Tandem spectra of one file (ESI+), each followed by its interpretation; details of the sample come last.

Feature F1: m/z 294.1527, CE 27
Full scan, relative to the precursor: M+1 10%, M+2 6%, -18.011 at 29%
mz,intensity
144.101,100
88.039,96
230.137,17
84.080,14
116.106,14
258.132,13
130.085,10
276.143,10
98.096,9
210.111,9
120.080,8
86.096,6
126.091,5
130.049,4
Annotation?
Ion C12H24NO7+, likely [M+H]+ of C12H23NO7; structure open. Estimated probability 0.99. Retention 0.6 min.
Assigned peaks: 84.080 C5H10N+ | 86.096 C5H12N+ | 88.039 C3H6NO2+ | 98.096 C6H12N+ (C6H12O7 lost) | 116.106 C6H14NO+ (C6H10O6 lost) | 120.080 C8H10N+ (C4H14O7 lost) | 126.091 C7H12NO+ (C5H12O6 lost) | 130.049 C5H8NO3+ (C7H16O4 lost) | 130.085 C6H12NO2+ (C6H12O5 lost) | 144.101 C7H14NO2+ (C5H10O5 lost) | 210.111 C11H16NO3+ (CH8O4 lost) | 230.137 C11H20NO4+ (CH2O2 + H2O lost) | 258.132 C12H20NO5+ (2 H2O lost) | 276.143 C12H22NO6+ (H2O lost)

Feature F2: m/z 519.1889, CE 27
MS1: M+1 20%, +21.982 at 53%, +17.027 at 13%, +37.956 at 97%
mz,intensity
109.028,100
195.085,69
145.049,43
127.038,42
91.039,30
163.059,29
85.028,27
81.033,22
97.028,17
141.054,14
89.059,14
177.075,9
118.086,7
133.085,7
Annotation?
Ion C19H35O16+, likely [M+H]+ of C19H34O16; structure open. Estimated probability 0.96. Retention 0.6 min.
Assigned peaks: 81.033 C5H5O+ | 85.028 C4H5O2+ | 89.059 C4H9O2+ | 91.039 C3H7O3+ | 97.028 C5H5O2+ | 109.028 C6H5O2+ | 127.038 C6H7O3+ | 133.085 C6H13O3+ | 141.054 C7H9O3+ | 145.049 C6H9O4+ | 163.059 C6H11O5+ | 177.075 C7H13O5+ | 195.085 C7H15O6+

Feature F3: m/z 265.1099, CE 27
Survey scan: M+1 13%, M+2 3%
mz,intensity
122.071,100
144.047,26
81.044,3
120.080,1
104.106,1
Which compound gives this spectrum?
The ion is C12H17N4OS+. Estimated probability 1.00. Retention 0.6 min.
Assigned peaks: 122.071 C6H8N3+ (C6H9NOS lost) | 144.047 C6H10NOS+ (C6H7N3 lost)

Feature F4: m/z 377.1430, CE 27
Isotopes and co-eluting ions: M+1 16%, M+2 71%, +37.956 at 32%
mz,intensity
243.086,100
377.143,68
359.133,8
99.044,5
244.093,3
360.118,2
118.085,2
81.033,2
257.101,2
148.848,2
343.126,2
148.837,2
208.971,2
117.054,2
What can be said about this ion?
Level 3: C17H20N4O6 | [M+H]+ | Riboflavin or isomer | Cc1cc2nc3c(=O)[nH]c(=O)nc-3n(CC(O)C(O)C(O)CO)c2cc1C. Retention 0.6 min.
Assigned peaks: 81.033 C5H5O+ | 99.044 C5H7O2+ | 117.054 C5H9O3+ | 359.133 C17H19N4O5+ (H2O lost) | 377.143 C17H21N4O6+ (precursor)

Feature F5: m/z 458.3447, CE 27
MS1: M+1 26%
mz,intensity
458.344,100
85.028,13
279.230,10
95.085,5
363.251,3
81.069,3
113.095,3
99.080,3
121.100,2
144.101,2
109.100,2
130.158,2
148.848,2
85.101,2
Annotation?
acylcarnitine; CAR 18:1;O2; C25H47NO6; [M+H]+. The places of the oxygens and of any double bond are not determined. Retention 0.9 min.
Assigned peaks: 81.069 C6H9+ | 85.028 C4H5O2+ | 85.101 C6H13+ | 95.085 C7H11+ | 99.080 C6H11O+ | 109.100 C8H13+ | 113.095 C7H13O+ | 121.100 C9H13+ | 130.158 C8H20N+ | 144.101 C7H14NO2+ | 279.230 C18H31O2+ (C7H17NO4 lost) | 363.251 C22H35O4+ (C3H13NO2 lost) | 458.344 C25H48NO6+ (precursor)

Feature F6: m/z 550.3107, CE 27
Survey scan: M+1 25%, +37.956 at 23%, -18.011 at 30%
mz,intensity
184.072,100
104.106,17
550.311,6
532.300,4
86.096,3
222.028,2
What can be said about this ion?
The ion is C26H49NO9P+. Class: Glycerophospholipids. Estimated probability 0.93. Retention 0.9 min.
Assigned peaks: 104.106 C5H14NO+ | 184.072 C5H15NO4P+ | 550.311 C26H49NO9P+ (precursor)

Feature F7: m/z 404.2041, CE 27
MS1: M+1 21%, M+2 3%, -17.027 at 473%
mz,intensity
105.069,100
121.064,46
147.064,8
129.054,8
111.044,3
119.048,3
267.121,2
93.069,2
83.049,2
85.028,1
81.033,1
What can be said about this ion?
Ion C22H30NO6+, likely [M+NH4]+ of C22H26O6; structure open. Estimated probability 0.97. Retention 0.9 min.
Structure candidates for C22H26O6 [M+NH4]+, most likely first: Cc1ccc(C2OC3COC(c4ccc(C)cc4)OC3C(C(O)CO)O2)cc1: 0.47 | Cc1ccc(C2OCC(C(O)C(O)C3COC(c4ccc(C)cc4)O3)O2)cc1: 0.09 | Cc1ccccc1C1OC2COC(c3ccccc3C)OC2C(C(O)CO)O1: 0.04 | Cc1ccc(C2OCC(C3OC(c4ccc(C)cc4)OC3C(O)CO)O2)cc1: 0.03 | not listed: 0.37
Assigned peaks: 105.069 C8H9+ | 121.064 C8H9O+ | 129.054 C6H9O3+ | 147.064 C6H11O4+

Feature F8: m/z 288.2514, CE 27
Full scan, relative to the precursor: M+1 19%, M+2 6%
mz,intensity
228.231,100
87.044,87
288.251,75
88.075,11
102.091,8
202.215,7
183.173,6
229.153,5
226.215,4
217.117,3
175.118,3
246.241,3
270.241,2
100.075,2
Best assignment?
Ion C16H34NO3+, likely [M+H]+ of C16H33NO3; structure open. Estimated probability 0.91. Retention 1.0 min.
Structure candidates for C16H33NO3 [M+H]+, most likely first: CCCCCCCCCCN(CCO)CCOC(C)=O (in silico): 0.20 | not listed: 0.80
Assigned peaks: 87.044 C4H7O2+ | 88.075 C4H10NO+ | 102.091 C5H12NO+ (C11H22O2 lost) | 183.173 C12H23O+ (C4H11NO2 lost) | 202.215 C12H28NO+ (C4H6O2 lost) | 228.231 C14H30NO+ (C2H4O2 lost) | 288.251 C16H34NO3+ (precursor)

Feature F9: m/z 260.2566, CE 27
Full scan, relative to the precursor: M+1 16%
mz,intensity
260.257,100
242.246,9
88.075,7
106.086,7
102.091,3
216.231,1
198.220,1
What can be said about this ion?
Ion C15H34NO2+, likely [M+H]+ of C15H33NO2; structure open. Estimated probability 0.77. Retention 1.0 min.
Structure candidates, most likely first: Pentadecanoic acid, CCCCCCCCCCCCCCC(=O)O as [M+NH4]+: 0.11 | 2-[2-hydroxyethyl(undecyl)amino]ethanol, CCCCCCCCCCCN(CCO)CCO as [M+H]+ (in silico): 0.08 | not listed: 0.81
Assigned peaks: 88.075 C4H10NO+ (C11H24O lost) | 102.091 C5H12NO+ (C10H22O lost) | 106.086 C4H12NO2+ (C11H22 lost) | 198.220 C13H28N+ (C2H6O2 lost) | 216.231 C13H30NO+ (C2H4O lost) | 242.246 C15H32NO+ (H2O lost) | 260.257 C15H34NO2+ (precursor)

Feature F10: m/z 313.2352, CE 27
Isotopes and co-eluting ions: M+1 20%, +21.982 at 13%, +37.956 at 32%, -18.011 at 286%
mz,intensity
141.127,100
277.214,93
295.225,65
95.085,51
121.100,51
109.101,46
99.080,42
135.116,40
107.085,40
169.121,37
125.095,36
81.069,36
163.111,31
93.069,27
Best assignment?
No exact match. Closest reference: FA 18:2;O3 ([M+H-H2O]+ 311.2217), shifted by +2.0157 (+H2). Ion formula C18H33O4+. The scaffold is a hypothesis. Retention 1.0 min.
Assigned peaks: 81.069 C6H9+ | 93.069 C7H9+ | 95.085 C7H11+ | 99.080 C6H11O+ | 107.085 C8H11+ | 109.101 C8H13+ | 121.100 C9H13+ (C9H20O4 lost) | 125.095 C8H13O+ (C10H20O3 lost) | 135.116 C10H15+ (C8H18O4 lost) | 163.111 C11H15O+ (C7H18O3 lost) | 277.214 C18H29O2+ (2 H2O lost) | 295.225 C18H31O3+ (H2O lost)

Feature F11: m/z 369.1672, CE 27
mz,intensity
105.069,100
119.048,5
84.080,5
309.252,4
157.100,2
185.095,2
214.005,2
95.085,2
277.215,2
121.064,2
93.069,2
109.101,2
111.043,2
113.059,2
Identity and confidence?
The ion is C22H25O5+. Estimated probability 0.94. Retention 1.0 min.
Structure candidates, most likely first: Cc1ccc(C2OC3COC(c4ccc(C)cc4)OC3C(C(O)CO)O2)cc1 as [M+H-H2O]+: 0.30 | Cc1ccc(C2OCC3OC4COC(c5ccc(C)cc5)OC4C3O2)cc1 as [M+H]+ (in silico): 0.04 | Cc1ccc(C2OCC3OCC4OC(c5ccc(C)cc5)OC4C3O2)cc1 as [M+H]+ (in silico): 0.04 | not listed: 0.62
Assigned peaks: 105.069 C8H9+ | 119.048 C8H7O+

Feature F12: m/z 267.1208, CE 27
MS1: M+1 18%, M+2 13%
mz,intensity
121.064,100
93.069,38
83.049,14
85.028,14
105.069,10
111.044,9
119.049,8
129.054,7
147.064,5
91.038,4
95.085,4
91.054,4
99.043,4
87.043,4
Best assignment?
The ion is C14H19O5+. Estimated probability 0.99. Retention 1.0 min.
Assigned peaks: 83.049 C5H7O+ (C9H12O4 lost) | 85.028 C4H5O2+ (C10H14O3 lost) | 91.038 C3H7O3+ (C11H12O2 lost) | 93.069 C7H9+ (C7H10O5 lost) | 95.085 C7H11+ (C7H8O5 lost) | 105.069 C8H9+ (C6H10O5 lost) | 111.044 C6H7O2+ (C8H12O3 lost) | 119.049 C8H7O+ (C6H12O4 lost) | 121.064 C8H9O+ (C6H10O4 lost) | 129.054 C6H9O3+ (C8H10O2 lost) | 147.064 C6H11O4+ (C8H8O lost)

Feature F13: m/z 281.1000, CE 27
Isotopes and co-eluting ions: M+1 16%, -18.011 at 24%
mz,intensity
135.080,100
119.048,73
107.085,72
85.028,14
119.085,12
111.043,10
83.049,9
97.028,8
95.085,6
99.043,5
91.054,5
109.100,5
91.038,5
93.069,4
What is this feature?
The ion is C14H17O6+. Estimated probability 0.99. Retention 1.0 min.
Assigned peaks: 83.049 C5H7O+ (C9H10O5 lost) | 85.028 C4H5O2+ (C10H12O4 lost) | 91.038 C3H7O3+ (C11H10O3 lost) | 91.054 C7H7+ (C7H10O6 lost) | 93.069 C7H9+ (C7H8O6 lost) | 95.085 C7H11+ (C7H6O6 lost) | 97.028 C5H5O2+ (C9H12O4 lost) | 99.043 C5H7O2+ (C9H10O4 lost) | 107.085 C8H11+ (C6H6O6 lost) | 109.100 C8H13+ (C6H4O6 lost) | 111.043 C6H7O2+ (C8H10O4 lost) | 119.048 C8H7O+ (C6H10O5 lost) | 119.085 C9H11+ (C5H6O6 lost) | 135.080 C9H11O+ (C5H6O5 lost)

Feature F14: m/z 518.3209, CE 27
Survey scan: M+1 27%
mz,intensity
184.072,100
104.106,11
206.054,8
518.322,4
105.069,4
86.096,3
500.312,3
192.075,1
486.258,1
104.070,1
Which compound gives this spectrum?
[M+H]+ of LPC 18:3, C26H48NO7P (rule-based lipid annotation). Retention 1.0 min.
Assigned peaks: 104.106 C5H14NO+ | 184.072 C5H15NO4P+ | 518.322 C26H49NO7P+ (precursor)

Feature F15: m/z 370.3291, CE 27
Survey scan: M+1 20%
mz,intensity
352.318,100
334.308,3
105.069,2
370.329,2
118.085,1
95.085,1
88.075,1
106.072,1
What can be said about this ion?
The ion is C22H44NO3+. Estimated probability 0.99. Retention 1.0 min.
Assigned peaks: 352.318 C22H42NO2+ (H2O lost) | 370.329 C22H44NO3+ (precursor)

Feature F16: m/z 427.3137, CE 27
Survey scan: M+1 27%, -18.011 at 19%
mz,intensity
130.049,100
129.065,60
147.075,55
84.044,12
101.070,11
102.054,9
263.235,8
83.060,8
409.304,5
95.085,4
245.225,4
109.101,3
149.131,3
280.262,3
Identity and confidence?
Ion C23H43N2O5+, likely [M+H]+ of C23H42N2O5; structure open. Class: Carboxylic acids and derivatives. Estimated probability 0.95. Retention 1.1 min.
Assigned peaks: 83.060 C4H7N2+ | 84.044 C4H6NO+ | 101.070 C4H9N2O+ | 102.054 C4H8NO2+ | 129.065 C5H9N2O2+ | 130.049 C5H8NO3+ | 147.075 C5H11N2O3+ | 263.235 C18H31O+ (C5H12N2O4 lost) | 409.304 C23H41N2O4+ (H2O lost)

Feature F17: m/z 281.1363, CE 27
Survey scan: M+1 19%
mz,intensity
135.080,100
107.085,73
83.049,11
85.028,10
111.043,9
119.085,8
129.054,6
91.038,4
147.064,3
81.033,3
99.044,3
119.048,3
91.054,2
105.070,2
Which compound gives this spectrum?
The ion is C15H21O5+. Estimated probability 0.99. Retention 1.1 min.
Structure candidates for C15H22O6 [M+H-H2O]+, most likely first: Cc1ccc(C2OC(CO)C(O)C(C(O)CO)O2)cc1C: 0.09 | Cc1ccc(C2OCC(O)C(C(O)C(O)CO)O2)c(C)c1: 0.05 | not listed: 0.86
Assigned peaks: 83.049 C5H7O+ (C10H14O4 lost) | 85.028 C4H5O2+ (C11H16O3 lost) | 91.038 C3H7O3+ (C12H14O2 lost) | 107.085 C8H11+ (C7H10O5 lost) | 111.043 C6H7O2+ (C9H14O3 lost) | 119.085 C9H11+ (C6H10O5 lost) | 129.054 C6H9O3+ (C9H12O2 lost) | 135.080 C9H11O+ (C6H10O4 lost)

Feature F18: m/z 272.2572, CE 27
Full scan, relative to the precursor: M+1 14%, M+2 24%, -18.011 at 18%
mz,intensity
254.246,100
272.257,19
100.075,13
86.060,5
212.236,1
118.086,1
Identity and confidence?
The ion is C16H34NO2+. Possibly formed in the source. Estimated probability 1.00. Retention 1.2 min.
Assigned peaks: 86.060 C4H8NO+ (C12H26O lost) | 100.075 C5H10NO+ (C11H24O lost) | 254.246 C16H32NO+ (H2O lost) | 272.257 C16H34NO2+ (precursor)

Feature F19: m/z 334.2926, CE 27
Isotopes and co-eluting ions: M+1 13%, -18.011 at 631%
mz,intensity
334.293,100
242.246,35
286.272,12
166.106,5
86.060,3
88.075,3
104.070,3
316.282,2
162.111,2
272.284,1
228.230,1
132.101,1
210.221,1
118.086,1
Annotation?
Ion C18H40NO4+, likely [M+H]+ of C18H39NO4; structure open. Class: Organonitrogen compounds. Estimated probability 0.92. Retention 1.3 min.
Structure candidates for C18H39NO4 [M+H]+, most likely first: CCCCCCCCCCCC[N+]([O-])(CCO)CCOCCO (in silico): 0.12 | 3-[2,3-dihydroxypropyl(dodecyl)amino]propane-1,2-diol, CCCCCCCCCCCCN(CC(O)CO)CC(O)CO: 0.11 | not listed: 0.77
Assigned peaks: 86.060 C4H8NO+ | 88.075 C4H10NO+ | 104.070 C4H10NO2+ | 162.111 C7H16NO3+ (C11H24O lost) | 166.106 C6H16NO4+ (C12H24 lost) | 242.246 C15H32NO+ (C3H8O3 lost) | 286.272 C17H36NO2+ (CH4O2 lost) | 316.282 C18H38NO3+ (H2O lost) | 334.293 C18H40NO4+ (precursor)

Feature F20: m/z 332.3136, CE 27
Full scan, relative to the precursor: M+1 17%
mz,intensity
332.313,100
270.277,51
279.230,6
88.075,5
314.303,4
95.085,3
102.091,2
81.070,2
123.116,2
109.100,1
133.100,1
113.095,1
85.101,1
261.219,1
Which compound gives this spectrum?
The ion is C19H42NO3+. Estimated probability 0.97. Retention 1.3 min.
Assigned peaks: 95.085 C7H11+ | 270.277 C17H36NO+ (C2H6O2 lost) | 314.303 C19H40NO2+ (H2O lost) | 332.313 C19H42NO3+ (precursor)

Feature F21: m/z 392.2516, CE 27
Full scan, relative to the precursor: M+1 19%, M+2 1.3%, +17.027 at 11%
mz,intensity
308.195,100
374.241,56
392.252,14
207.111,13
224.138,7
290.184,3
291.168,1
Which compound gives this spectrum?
Ion C21H34N3O4+, likely [M+H]+ of C21H33N3O4; structure open. Class: Benzene and substituted derivatives. Estimated probability 0.99. Retention 1.4 min.
Structure candidates for C21H33N3O4 [M+H]+, most likely first: CC(C)(C)C(=O)Nc1cc(NC(=O)C(C)(C)C)c(O)c(NC(=O)C(C)(C)C)c1 (in silico): 0.04 | CC(C)CC(=O)Nc1cc(NC(=O)CC(C)C)c(O)c(NC(=O)CC(C)C)c1 (in silico): 0.04 | CCCCC(=O)Nc1cc(NC(=O)CCCC)c(O)c(NC(=O)CCCC)c1 (in silico): 0.03 | not listed: 0.89
Assigned peaks: 207.111 C11H15N2O2+ (C10H19NO2 lost) | 224.138 C11H18N3O2+ (C10H16O2 lost) | 308.195 C16H26N3O3+ (C5H8O lost) | 374.241 C21H32N3O3+ (H2O lost) | 392.252 C21H34N3O4+ (precursor)

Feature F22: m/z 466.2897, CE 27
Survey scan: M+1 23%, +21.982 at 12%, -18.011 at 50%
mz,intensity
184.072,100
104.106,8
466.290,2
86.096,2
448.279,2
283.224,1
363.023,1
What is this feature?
Fragments are those of a lysophosphatidylcholine. Mass fits LPC 14:1, C22H44NO7P, as [M+H]+. Retention 1.4 min.
Assigned peaks: 104.106 C5H14NO+ | 184.072 C5H15NO4P+ | 466.290 C22H45NO7P+ (precursor)

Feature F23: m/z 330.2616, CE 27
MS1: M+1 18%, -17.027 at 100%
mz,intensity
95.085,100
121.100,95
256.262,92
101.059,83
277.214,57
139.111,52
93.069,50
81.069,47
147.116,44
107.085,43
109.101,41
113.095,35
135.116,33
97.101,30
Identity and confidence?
The ion is C18H36NO4+. Another ion of the same compound would help confirm this. Estimated probability 0.91. Retention 1.4 min.
Assigned peaks: 81.069 C6H9+ | 93.069 C7H9+ | 95.085 C7H11+ | 97.101 C7H13+ | 101.059 C5H9O2+ | 107.085 C8H11+ | 109.101 C8H13+ | 113.095 C7H13O+ | 121.100 C9H13+ | 135.116 C10H15+ (C8H21NO4 lost) | 139.111 C9H15O+ (C9H21NO3 lost) | 147.116 C11H15+ (C7H21NO4 lost) | 256.262 C16H34NO+ (C2H2O3 lost) | 277.214 C18H29O2+ (2 H2O + NH3 lost)

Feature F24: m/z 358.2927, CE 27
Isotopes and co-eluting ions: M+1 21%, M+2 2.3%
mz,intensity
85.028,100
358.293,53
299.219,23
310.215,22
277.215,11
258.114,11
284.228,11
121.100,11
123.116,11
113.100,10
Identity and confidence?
The ion is C20H40NO4+. Estimated probability 0.99. Retention 1.5 min.
Assigned peaks: 85.028 C4H5O2+ | 121.100 C9H13+ | 123.116 C9H15+ | 277.215 C18H29O2+ (C2H11NO2 lost) | 299.219 C17H31O4+ (C3H9N lost) | 358.293 C20H40NO4+ (precursor)

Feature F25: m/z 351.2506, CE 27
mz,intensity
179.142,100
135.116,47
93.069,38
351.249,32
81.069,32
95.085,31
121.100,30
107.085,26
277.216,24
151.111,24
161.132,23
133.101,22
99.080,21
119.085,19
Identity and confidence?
The ion is C21H35O4+. Estimated probability 1.00. Retention 1.5 min.
Assigned peaks: 81.069 C6H9+ | 93.069 C7H9+ | 95.085 C7H11+ | 99.080 C6H11O+ | 107.085 C8H11+ | 119.085 C9H11+ | 121.100 C9H13+ | 133.101 C10H13+ | 135.116 C10H15+ | 151.111 C10H15O+ | 161.132 C12H17+ (C9H18O4 lost) | 179.142 C12H19O+ (C9H16O3 lost) | 277.216 C18H29O2+ (C3H6O2 lost) | 351.249 C21H35O4+ (precursor)

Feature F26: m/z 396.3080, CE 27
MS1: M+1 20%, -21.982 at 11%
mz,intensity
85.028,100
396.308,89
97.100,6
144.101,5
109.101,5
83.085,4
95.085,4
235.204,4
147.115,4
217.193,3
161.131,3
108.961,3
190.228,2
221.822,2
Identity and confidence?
The ion is C23H42NO4+. Class: Fatty Acyls. Estimated probability 1.00. Retention 1.6 min.
Assigned peaks: 83.085 C6H11+ | 85.028 C4H5O2+ | 95.085 C7H11+ | 97.100 C7H13+ | 109.101 C8H13+ | 144.101 C7H14NO2+ | 396.308 C23H42NO4+ (precursor)

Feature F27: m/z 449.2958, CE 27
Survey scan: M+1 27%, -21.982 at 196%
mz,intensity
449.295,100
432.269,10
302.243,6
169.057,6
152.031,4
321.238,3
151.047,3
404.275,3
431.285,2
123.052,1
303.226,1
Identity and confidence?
Ion C23H42N2NaO5+, likely [M+Na]+ of C23H42N2O5; structure open. Class: Carboxylic acids and derivatives. Estimated probability 0.92. Retention 1.7 min.
Structure candidates for C23H42N2O5 [M+Na]+, most likely first: CCCCCCCCCC(=O)CCCCCCCC(=O)NC(CCC(N)=O)C(=O)O (in silico): 0.04 | CCCCCCCC(=O)CCCCCCCCCC(=O)NC(CCC(N)=O)C(=O)O (in silico): 0.03 | CCCCCCCCC(=O)CCCCCCCCC(=O)NC(CCC(N)=O)C(=O)O (in silico): 0.03 | not listed: 0.90
Assigned peaks: 123.052 C4H8N2NaO+ | 151.047 C5H8N2NaO2+ | 152.031 C5H7NNaO3+ | 169.057 C5H10N2NaO3+ | 404.275 C22H39NNaO4+ (CH3NO lost) | 431.285 C23H40N2NaO4+ (H2O lost) | 432.269 C23H39NNaO5+ (NH3 lost) | 449.295 C23H42N2NaO5+ (precursor)

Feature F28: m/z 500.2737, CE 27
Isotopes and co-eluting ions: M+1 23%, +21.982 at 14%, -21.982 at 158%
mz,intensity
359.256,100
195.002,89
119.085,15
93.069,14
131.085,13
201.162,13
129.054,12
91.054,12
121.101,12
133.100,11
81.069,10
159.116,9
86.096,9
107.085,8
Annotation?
Lipid: LPE 20:5 (C25H42NO7P, [M+H]+). Double-bond position and branching are not determined. Retention 1.7 min.
Assigned peaks: 81.069 C6H9+ | 91.054 C7H7+ | 93.069 C7H9+ | 107.085 C8H11+ | 119.085 C9H11+ | 121.101 C9H13+ | 129.054 C6H9O3+ | 131.085 C10H11+ | 133.100 C10H13+ | 159.116 C12H15+ | 201.162 C15H21+ | 359.256 C23H35O3+ (C2H8NO4P lost)

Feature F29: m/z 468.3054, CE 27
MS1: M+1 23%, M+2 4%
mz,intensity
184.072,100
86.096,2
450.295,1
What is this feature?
The ion is C22H47NO7P+. Class: Glycerophospholipids. Estimated probability 1.00. Retention 1.7 min.
Assigned peaks: 184.072 C5H15NO4P+

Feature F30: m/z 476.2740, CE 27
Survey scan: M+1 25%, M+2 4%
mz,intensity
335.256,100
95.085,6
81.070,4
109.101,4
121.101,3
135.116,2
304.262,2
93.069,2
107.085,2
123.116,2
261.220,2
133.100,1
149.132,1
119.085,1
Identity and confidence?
Level 3: LPE 18:3 | C23H42NO7P | [M+H]+. Retention 1.8 min.
Assigned peaks: 81.070 C6H9+ | 95.085 C7H11+ | 335.256 C21H35O3+ (C2H8NO4P lost)

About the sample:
Organism or sample type: Helicoverpa armigera
Instrument: Thermo Fusion Tribrid Orbitrap
Method: positive mode
Material: whole larvae
Medium: artificial diet
Treatment: artificial diet (control)
Time: mid response (12-24 h)
This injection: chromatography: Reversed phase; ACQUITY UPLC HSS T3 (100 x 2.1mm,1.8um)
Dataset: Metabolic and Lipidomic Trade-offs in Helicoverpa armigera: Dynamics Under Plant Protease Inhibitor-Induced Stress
